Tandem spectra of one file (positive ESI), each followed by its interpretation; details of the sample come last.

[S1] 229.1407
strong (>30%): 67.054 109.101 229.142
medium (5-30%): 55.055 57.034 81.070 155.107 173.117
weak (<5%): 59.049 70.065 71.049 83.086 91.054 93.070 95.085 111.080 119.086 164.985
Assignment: Likely formula C10H22O4 ([M+Na]+, ion C10H22NaO4+). This ion alone may not settle the call. Retention 2.4 min.
Peak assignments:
m/z 55.055 C4H7+
m/z 57.034 C3H5O+
m/z 59.049 C3H7O+
m/z 67.054 C5H7+
m/z 71.049 C4H7O+
m/z 81.070 C6H9+
m/z 83.086 C6H11+
m/z 91.054 C7H7+
m/z 93.070 C7H9+
m/z 95.085 C7H11+
m/z 109.101 C8H13+
m/z 111.080 C7H11O+
m/z 119.086 C9H11+
m/z 155.107 C9H15O2+ (loss of CH7NaO2)
m/z 173.117 C9H17O3+ (loss of CH5NaO)
m/z 229.142 C10H22NaO4+ (precursor)

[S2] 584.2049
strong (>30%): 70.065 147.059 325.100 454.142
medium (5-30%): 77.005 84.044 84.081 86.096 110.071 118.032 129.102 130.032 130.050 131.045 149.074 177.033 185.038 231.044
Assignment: Likely formula C21H37N5O10S2 ([M+H]+, ion C21H38N5O10S2+). Retention 2.1 min.
Structure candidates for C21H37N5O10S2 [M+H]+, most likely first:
CC(C)(CO)C(O)C(=O)NCCC(=O)NCCSSCC(NC(=O)CCC(N)C(=O)O)C(=O)NCC(=O)O (in silico) 0.23
other 0.77
Peak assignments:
m/z 70.065 C4H8N+
m/z 77.005 C2H5OS+
m/z 84.044 C4H6NO+
m/z 84.081 C5H10N+
m/z 86.096 C5H12N+
m/z 110.071 C5H8N3+
m/z 118.032 C4H8NOS+
m/z 129.102 C6H13N2O+
m/z 130.032 C5H8NOS+
m/z 130.050 C5H8NO3+
m/z 131.045 C4H7N2O3+
m/z 147.059 C5H11N2OS+
m/z 149.074 C5H13N2OS+
m/z 454.142 C15H28N5O7S2+

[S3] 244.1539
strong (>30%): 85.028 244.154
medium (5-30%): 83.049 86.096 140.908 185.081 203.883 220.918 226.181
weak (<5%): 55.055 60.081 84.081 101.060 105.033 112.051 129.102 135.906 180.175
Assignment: acylcarnitine; CAR 5:1; C12H21NO4; [M+H]+. Retention 2.0 min.
Peak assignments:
m/z 60.081 C3H10N+
m/z 83.049 C5H7O+
m/z 84.081 C5H10N+
m/z 85.028 C4H5O2+
m/z 86.096 C5H12N+
m/z 185.081 C9H13O4+ (loss of C3H9N)
m/z 244.154 C12H22NO4+ (precursor)

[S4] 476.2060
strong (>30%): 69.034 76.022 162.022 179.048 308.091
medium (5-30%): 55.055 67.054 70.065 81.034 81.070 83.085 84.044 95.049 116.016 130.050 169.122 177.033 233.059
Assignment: Ion formula probably C20H34N3O8S+. Likely class: Carboxylic acids and derivatives. Retention 2.4 min.
Structure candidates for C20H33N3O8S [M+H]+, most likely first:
CCCCCC1OC1C(CC=O)SCC(NC(=O)CCC(N)C(=O)O)C(=O)NCC(=O)O (in silico) 0.07
CCCCCC(O)C(C=CC=O)SCC(NC(=O)CCC(N)C(=O)O)C(=O)NCC(=O)O (in silico) 0.04
other 0.89
Peak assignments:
m/z 55.055 C4H7+
m/z 67.054 C5H7+
m/z 69.034 C4H5O+
m/z 70.065 C4H8N+
m/z 76.022 C2H6NS+
m/z 81.034 C5H5O+
m/z 81.070 C6H9+
m/z 83.085 C6H11+
m/z 84.044 C4H6NO+
m/z 95.049 C6H7O+
m/z 116.016 C4H6NOS+
m/z 130.050 C5H8NO3+
m/z 162.022 C5H8NO3S+
m/z 169.122 C10H17O2+
m/z 308.091 C10H18N3O6S+

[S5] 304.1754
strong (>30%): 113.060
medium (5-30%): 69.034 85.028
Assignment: Composition C14H26NO6+; not identified further. Retention 2.4 min.
Peak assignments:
m/z 69.034 C4H5O+
m/z 85.028 C4H5O2+
m/z 113.060 C6H9O2+

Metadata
Mass spectrometer: Q Exactive
Preparation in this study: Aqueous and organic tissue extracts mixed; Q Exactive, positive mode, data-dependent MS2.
Sample metadata: method: Q Exactive, positive mode, ddMS2; run type: pooled QC
Study: Mice GIMap Oesophagus Positive
